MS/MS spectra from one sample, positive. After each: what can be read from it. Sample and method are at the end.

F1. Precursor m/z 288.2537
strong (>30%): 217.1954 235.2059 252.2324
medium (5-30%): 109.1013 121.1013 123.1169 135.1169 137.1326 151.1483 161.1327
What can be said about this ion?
The ion is C16H34NO3+. Eluted at 267 s.
Annotated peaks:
  109.1013 = C8H13+
  121.1013 = C9H13+
  123.1169 = C9H15+
  135.1169 = C10H15+
  137.1326 = C10H17+
  151.1483 = C11H19+
  217.1954 = C16H25+ (H9NO3 lost)
  235.2059 = C16H27O+ (2 H2O + NH3 lost)
  252.2324 = C16H30NO+ (2 H2O lost)

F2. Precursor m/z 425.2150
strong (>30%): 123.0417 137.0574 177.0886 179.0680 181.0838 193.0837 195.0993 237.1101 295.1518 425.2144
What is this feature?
C20H34NaO8+; most likely C20H34O8 as [M+Na]+. No structure assigned. Eluted at 595 s.
Annotated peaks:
  123.0417 = C5H8NaO2+
  137.0574 = C6H10NaO2+
  177.0886 = C9H14NaO2+
  179.0680 = C8H12NaO3+
  181.0838 = C8H14NaO3+
  193.0837 = C9H14NaO3+
  195.0993 = C9H16NaO3+
  237.1101 = C11H18NaO4+
  295.1518 = C14H24NaO5+
  425.2144 = C20H34NaO8+ (precursor)

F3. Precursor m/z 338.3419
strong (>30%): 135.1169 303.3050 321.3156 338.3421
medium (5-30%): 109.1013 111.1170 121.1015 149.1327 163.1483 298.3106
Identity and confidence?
[M+H]+ of C22H43NO. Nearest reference: FA 22:1 amide; the fit is partial. The chain is known only by its carbons and double bonds. Eluted at 524 s.
Annotated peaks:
  109.1013 = C8H13+
  111.1170 = C8H15+
  121.1015 = C9H13+
  135.1169 = C10H15+
  149.1327 = C11H17+
  163.1483 = C12H19+
  303.3050 = C22H39+ (H2O + NH3 lost)
  321.3156 = C22H41O+ (NH3 lost)
  338.3421 = C22H44NO+ (precursor)

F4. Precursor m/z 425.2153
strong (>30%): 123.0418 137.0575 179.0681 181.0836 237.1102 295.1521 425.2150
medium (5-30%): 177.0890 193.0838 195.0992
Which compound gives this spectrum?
C20H34NaO8+; most likely C20H34O8 as [M+Na]+. No structure assigned. Eluted at 642 s.
Annotated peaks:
  123.0418 = C5H8NaO2+
  137.0575 = C6H10NaO2+
  177.0890 = C9H14NaO2+
  179.0681 = C8H12NaO3+
  181.0836 = C8H14NaO3+
  193.0838 = C9H14NaO3+
  195.0992 = C9H16NaO3+
  237.1102 = C11H18NaO4+
  295.1521 = C14H24NaO5+
  425.2150 = C20H34NaO8+ (precursor)

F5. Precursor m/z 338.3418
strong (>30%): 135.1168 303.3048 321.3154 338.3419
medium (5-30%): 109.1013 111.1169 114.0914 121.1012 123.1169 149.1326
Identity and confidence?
C22H43NO, seen as [M+H]+: FA 22:1 amide. Eluted at 534 s.
Annotated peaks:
  109.1013 = C8H13+
  111.1169 = C8H15+
  114.0914 = C6H12NO+
  121.1012 = C9H13+
  123.1169 = C9H15+
  135.1168 = C10H15+
  149.1326 = C11H17+
  303.3048 = C22H39+ (H2O + NH3 lost)
  321.3154 = C22H41O+ (NH3 lost)
  338.3419 = C22H44NO+ (precursor)

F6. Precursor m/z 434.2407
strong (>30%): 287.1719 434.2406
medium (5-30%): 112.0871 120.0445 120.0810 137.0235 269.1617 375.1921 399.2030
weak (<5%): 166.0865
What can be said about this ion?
C21H32N5O5+; most likely C21H31N5O5 as [M+H]+. No structure assigned. Class: Carboxylic acids and derivatives. Eluted at 248 s.
Annotated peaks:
  112.0871 = C5H10N3+
  120.0445 = C7H6NO+
  137.0235 = C7H5O3+
  166.0865 = C9H12NO2+
  269.1617 = C12H21N4O3+
  287.1719 = C12H23N4O4+
  375.1921 = C20H27N2O5+ (CH5N3 lost)
  399.2030 = C21H27N4O4+ (H2O + NH3 lost)
  434.2406 = C21H32N5O5+ (precursor)

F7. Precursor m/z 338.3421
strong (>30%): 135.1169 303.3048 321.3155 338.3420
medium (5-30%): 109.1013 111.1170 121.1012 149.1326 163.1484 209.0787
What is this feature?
Level 3: C22H43NO | [M+H]+ | FA 22:1 amide or isomer. (fatty acid amide). Eluted at 545 s.
Annotated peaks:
  109.1013 = C8H13+
  111.1170 = C8H15+
  121.1012 = C9H13+
  135.1169 = C10H15+
  149.1326 = C11H17+
  163.1484 = C12H19+
  303.3048 = C22H39+ (H2O + NH3 lost)
  321.3155 = C22H41O+ (NH3 lost)
  338.3420 = C22H44NO+ (precursor)

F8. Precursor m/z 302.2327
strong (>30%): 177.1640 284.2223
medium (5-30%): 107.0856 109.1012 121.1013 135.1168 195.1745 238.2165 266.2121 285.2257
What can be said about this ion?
The ion is C16H32NO4+. Eluted at 297 s.
Annotated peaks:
  107.0856 = C8H11+
  109.1012 = C8H13+
  121.1013 = C9H13+
  135.1168 = C10H15+
  177.1640 = C13H21+
  195.1745 = C13H23O+
  238.2165 = C15H28NO+ (CH2O2 + H2O lost)
  266.2121 = C16H28NO2+ (2 H2O lost)
  284.2223 = C16H30NO3+ (H2O lost)

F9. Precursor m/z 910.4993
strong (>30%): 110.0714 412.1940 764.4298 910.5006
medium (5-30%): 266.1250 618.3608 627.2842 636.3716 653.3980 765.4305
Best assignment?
C40H68N11O13+; most likely C40H67N11O13 as [M+H]+. No structure assigned. Eluted at 301 s.
Annotated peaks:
  110.0714 = C5H8N3+
  266.1250 = C11H16N5O3+
  627.2842 = C24H39N10O10+
  910.5006 = C40H68N11O13+ (precursor)

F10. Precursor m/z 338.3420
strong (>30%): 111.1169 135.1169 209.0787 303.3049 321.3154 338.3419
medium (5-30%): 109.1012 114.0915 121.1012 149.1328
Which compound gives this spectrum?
Level 3: C22H43NO | [M+H]+ | FA 22:1 amide or isomer. Eluted at 499 s.
Annotated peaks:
  109.1012 = C8H13+
  111.1169 = C8H15+
  114.0915 = C6H12NO+
  121.1012 = C9H13+
  135.1169 = C10H15+
  149.1328 = C11H17+
  303.3049 = C22H39+ (H2O + NH3 lost)
  321.3154 = C22H41O+ (NH3 lost)
  338.3419 = C22H44NO+ (precursor)

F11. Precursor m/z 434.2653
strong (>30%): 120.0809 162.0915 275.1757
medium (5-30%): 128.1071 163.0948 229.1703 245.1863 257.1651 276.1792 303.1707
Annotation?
C23H36N3O5+; most likely C23H35N3O5 as [M+H]+. No structure assigned. Eluted at 292 s.
Annotated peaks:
  128.1071 = C7H14NO+
  162.0915 = C10H12NO+
  229.1703 = C15H21N2+
  245.1863 = C12H25N2O3+
  257.1651 = C16H21N2O+
  275.1757 = C16H23N2O2+
  303.1707 = C17H23N2O3+

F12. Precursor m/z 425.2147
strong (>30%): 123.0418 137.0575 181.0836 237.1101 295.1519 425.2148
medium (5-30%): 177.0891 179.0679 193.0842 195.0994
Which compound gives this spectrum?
C20H34NaO8+; most likely C20H34O8 as [M+Na]+. No structure assigned. Eluted at 578 s.
Annotated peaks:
  123.0418 = C5H8NaO2+
  137.0575 = C6H10NaO2+
  177.0891 = C9H14NaO2+
  179.0679 = C8H12NaO3+
  181.0836 = C8H14NaO3+
  193.0842 = C9H14NaO3+
  195.0994 = C9H16NaO3+
  237.1101 = C11H18NaO4+
  295.1519 = C14H24NaO5+
  425.2148 = C20H34NaO8+ (precursor)

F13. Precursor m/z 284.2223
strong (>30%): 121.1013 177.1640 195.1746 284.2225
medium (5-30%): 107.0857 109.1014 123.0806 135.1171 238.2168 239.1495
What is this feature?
The ion is C16H30NO3+. Class: Carboxylic acids and derivatives. Eluted at 298 s.
Annotated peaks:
  107.0857 = C8H11+
  109.1014 = C8H13+
  121.1013 = C9H13+
  123.0806 = C8H11O+
  135.1171 = C10H15+
  177.1640 = C13H21+
  195.1746 = C13H23O+ (C3H7NO2 lost)
  238.2168 = C15H28NO+ (CH2O2 lost)
  284.2225 = C16H30NO3+ (precursor)

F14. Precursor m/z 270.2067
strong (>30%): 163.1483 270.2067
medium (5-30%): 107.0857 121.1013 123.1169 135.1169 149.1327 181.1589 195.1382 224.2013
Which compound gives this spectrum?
The ion is C15H28NO3+. Eluted at 261 s.
Annotated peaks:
  107.0857 = C8H11+
  121.1013 = C9H13+
  123.1169 = C9H15+
  135.1169 = C10H15+
  149.1327 = C11H17+
  163.1483 = C12H19+
  181.1589 = C12H21O+ (C3H7NO2 lost)
  195.1382 = C12H19O2+ (C3H9NO lost)
  224.2013 = C14H26NO+ (CH2O2 lost)
  270.2067 = C15H28NO3+ (precursor)

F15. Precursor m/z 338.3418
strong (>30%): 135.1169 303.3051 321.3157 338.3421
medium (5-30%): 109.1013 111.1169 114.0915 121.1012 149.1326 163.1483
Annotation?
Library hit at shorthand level: FA 22:1 amide | C22H43NO | [M+H]+. Eluted at 540 s.
Annotated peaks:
  109.1013 = C8H13+
  111.1169 = C8H15+
  114.0915 = C6H12NO+
  121.1012 = C9H13+
  135.1169 = C10H15+
  149.1326 = C11H17+
  163.1483 = C12H19+
  303.3051 = C22H39+ (H2O + NH3 lost)
  321.3157 = C22H41O+ (NH3 lost)
  338.3421 = C22H44NO+ (precursor)

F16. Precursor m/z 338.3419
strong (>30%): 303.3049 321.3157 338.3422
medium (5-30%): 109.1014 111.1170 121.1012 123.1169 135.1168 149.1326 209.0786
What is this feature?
[M+H]+ of C22H43NO. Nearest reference: FA 22:1 amide; the fit is partial. (fatty acid amide). Eluted at 493 s.
Annotated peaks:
  109.1014 = C8H13+
  111.1170 = C8H15+
  121.1012 = C9H13+
  123.1169 = C9H15+
  135.1168 = C10H15+
  149.1326 = C11H17+
  303.3049 = C22H39+ (H2O + NH3 lost)
  321.3157 = C22H41O+ (NH3 lost)
  338.3422 = C22H44NO+ (precursor)

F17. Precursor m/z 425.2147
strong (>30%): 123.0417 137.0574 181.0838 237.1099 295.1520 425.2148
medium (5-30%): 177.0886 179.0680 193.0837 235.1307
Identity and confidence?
C20H34NaO8+; most likely C20H34O8 as [M+Na]+. No structure assigned. Eluted at 631 s.
Annotated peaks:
  123.0417 = C5H8NaO2+
  137.0574 = C6H10NaO2+
  177.0886 = C9H14NaO2+
  179.0680 = C8H12NaO3+
  181.0838 = C8H14NaO3+
  193.0837 = C9H14NaO3+
  235.1307 = C12H20NaO3+
  237.1099 = C11H18NaO4+
  295.1520 = C14H24NaO5+
  425.2148 = C20H34NaO8+ (precursor)

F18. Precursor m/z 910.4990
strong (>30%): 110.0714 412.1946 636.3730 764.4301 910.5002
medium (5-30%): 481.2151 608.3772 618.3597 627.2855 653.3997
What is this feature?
C40H68N11O13+; most likely C40H67N11O13 as [M+H]+. No structure assigned. Eluted at 306 s.
Annotated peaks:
  110.0714 = C5H8N3+
  412.1946 = C16H26N7O6+
  764.4301 = C35H58N9O10+
  910.5002 = C40H68N11O13+ (precursor)

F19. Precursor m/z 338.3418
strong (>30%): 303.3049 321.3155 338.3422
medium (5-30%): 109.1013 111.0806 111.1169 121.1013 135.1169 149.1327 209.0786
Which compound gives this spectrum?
Tentative: FA 22:1 amide (C22H43NO, [M+H]+). Double-bond position and branching are not determined. Belongs to fatty acid amide. Eluted at 515 s.
Annotated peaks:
  109.1013 = C8H13+
  111.1169 = C8H15+
  121.1013 = C9H13+
  135.1169 = C10H15+
  149.1327 = C11H17+
  303.3049 = C22H39+ (H2O + NH3 lost)
  321.3155 = C22H41O+ (NH3 lost)
  338.3422 = C22H44NO+ (precursor)

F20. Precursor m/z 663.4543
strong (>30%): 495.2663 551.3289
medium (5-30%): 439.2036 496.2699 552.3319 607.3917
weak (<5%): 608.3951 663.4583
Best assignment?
[M+H]+, C42H63O4P, CC(C)(C)c1ccc(OP(=O)(Oc2ccc(C(C)(C)C)cc2C(C)(C)C)Oc2ccc(C(C)(C)C)cc2C(C)(C)C)c(C(C)(C)C)c1, Tris(2,4-di-tert-butylphenyl)phosphate [level 2]. Eluted at 518 s.
Annotated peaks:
  439.2036 = C26H32O4P+
  495.2663 = C30H40O4P+
  551.3289 = C34H48O4P+
  607.3917 = C38H56O4P+ (C4H8 lost)
  663.4583 = C42H64O4P+ (precursor)

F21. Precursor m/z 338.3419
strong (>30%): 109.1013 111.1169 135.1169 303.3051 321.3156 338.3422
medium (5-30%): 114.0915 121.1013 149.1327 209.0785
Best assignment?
[M+H]+ of C22H43NO. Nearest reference: FA 22:1 amide; the fit is partial. (fatty acid amide). Eluted at 509 s.
Annotated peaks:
  109.1013 = C8H13+
  111.1169 = C8H15+
  114.0915 = C6H12NO+
  121.1013 = C9H13+
  135.1169 = C10H15+
  149.1327 = C11H17+
  303.3051 = C22H39+ (H2O + NH3 lost)
  321.3156 = C22H41O+ (NH3 lost)
  338.3422 = C22H44NO+ (precursor)

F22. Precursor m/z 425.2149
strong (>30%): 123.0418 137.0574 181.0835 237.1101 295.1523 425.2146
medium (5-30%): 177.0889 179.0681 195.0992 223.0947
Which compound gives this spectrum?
C20H34NaO8+; most likely C20H34O8 as [M+Na]+. No structure assigned. Eluted at 617 s.
Annotated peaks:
  123.0418 = C5H8NaO2+
  137.0574 = C6H10NaO2+
  177.0889 = C9H14NaO2+
  179.0681 = C8H12NaO3+
  181.0835 = C8H14NaO3+
  195.0992 = C9H16NaO3+
  223.0947 = C10H16NaO4+
  237.1101 = C11H18NaO4+
  295.1523 = C14H24NaO5+
  425.2146 = C20H34NaO8+ (precursor)

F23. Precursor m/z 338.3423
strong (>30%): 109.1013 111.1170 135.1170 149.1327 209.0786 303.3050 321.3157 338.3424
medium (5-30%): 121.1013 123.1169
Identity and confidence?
Tentative: FA 22:1 amide (C22H43NO, [M+H]+). (fatty acid amide). Eluted at 488 s.
Annotated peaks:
  109.1013 = C8H13+
  111.1170 = C8H15+
  121.1013 = C9H13+
  123.1169 = C9H15+
  135.1170 = C10H15+
  149.1327 = C11H17+
  303.3050 = C22H39+ (H2O + NH3 lost)
  321.3157 = C22H41O+ (NH3 lost)
  338.3424 = C22H44NO+ (precursor)

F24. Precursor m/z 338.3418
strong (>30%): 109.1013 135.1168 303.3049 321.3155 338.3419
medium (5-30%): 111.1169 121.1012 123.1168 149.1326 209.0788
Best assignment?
Tentative: FA 22:1 amide (C22H43NO, [M+H]+). Belongs to fatty acid amide. Eluted at 504 s.
Annotated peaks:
  109.1013 = C8H13+
  111.1169 = C8H15+
  121.1012 = C9H13+
  123.1168 = C9H15+
  135.1168 = C10H15+
  149.1326 = C11H17+
  303.3049 = C22H39+ (H2O + NH3 lost)
  321.3155 = C22H41O+ (NH3 lost)
  338.3419 = C22H44NO+ (precursor)

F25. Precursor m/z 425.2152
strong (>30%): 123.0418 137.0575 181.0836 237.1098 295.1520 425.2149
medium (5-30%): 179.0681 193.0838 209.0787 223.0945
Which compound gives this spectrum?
C20H34NaO8+; most likely C20H34O8 as [M+Na]+. No structure assigned. Eluted at 637 s.
Annotated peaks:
  123.0418 = C5H8NaO2+
  137.0575 = C6H10NaO2+
  179.0681 = C8H12NaO3+
  181.0836 = C8H14NaO3+
  193.0838 = C9H14NaO3+
  209.0787 = C9H14NaO4+
  223.0945 = C10H16NaO4+
  237.1098 = C11H18NaO4+
  295.1520 = C14H24NaO5+
  425.2149 = C20H34NaO8+ (precursor)

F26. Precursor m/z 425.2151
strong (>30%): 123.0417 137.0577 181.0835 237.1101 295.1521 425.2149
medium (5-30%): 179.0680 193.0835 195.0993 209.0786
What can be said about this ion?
C20H34NaO8+; most likely C20H34O8 as [M+Na]+. No structure assigned. Eluted at 602 s.
Annotated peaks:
  123.0417 = C5H8NaO2+
  137.0577 = C6H10NaO2+
  179.0680 = C8H12NaO3+
  181.0835 = C8H14NaO3+
  193.0835 = C9H14NaO3+
  195.0993 = C9H16NaO3+
  209.0786 = C9H14NaO4+
  237.1101 = C11H18NaO4+
  295.1521 = C14H24NaO5+
  425.2149 = C20H34NaO8+ (precursor)

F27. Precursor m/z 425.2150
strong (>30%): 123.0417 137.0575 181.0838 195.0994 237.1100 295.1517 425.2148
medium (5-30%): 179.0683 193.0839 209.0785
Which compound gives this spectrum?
C20H34NaO8+; most likely C20H34O8 as [M+Na]+. No structure assigned. Eluted at 626 s.
Annotated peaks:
  123.0417 = C5H8NaO2+
  137.0575 = C6H10NaO2+
  179.0683 = C8H12NaO3+
  181.0838 = C8H14NaO3+
  193.0839 = C9H14NaO3+
  195.0994 = C9H16NaO3+
  209.0785 = C9H14NaO4+
  237.1100 = C11H18NaO4+
  295.1517 = C14H24NaO5+
  425.2148 = C20H34NaO8+ (precursor)

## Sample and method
Organism: Bacillus sp. BC15
Acquired on: Q Exactive
Preparation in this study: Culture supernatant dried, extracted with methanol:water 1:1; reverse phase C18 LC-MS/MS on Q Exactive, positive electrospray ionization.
Strain: Bacillus sp. BC15
Method: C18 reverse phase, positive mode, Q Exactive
Material: culture supernatant
Medium: R2A
Extract: methanol-water (1:1)
Title: Populus trees 153 microbial isolates
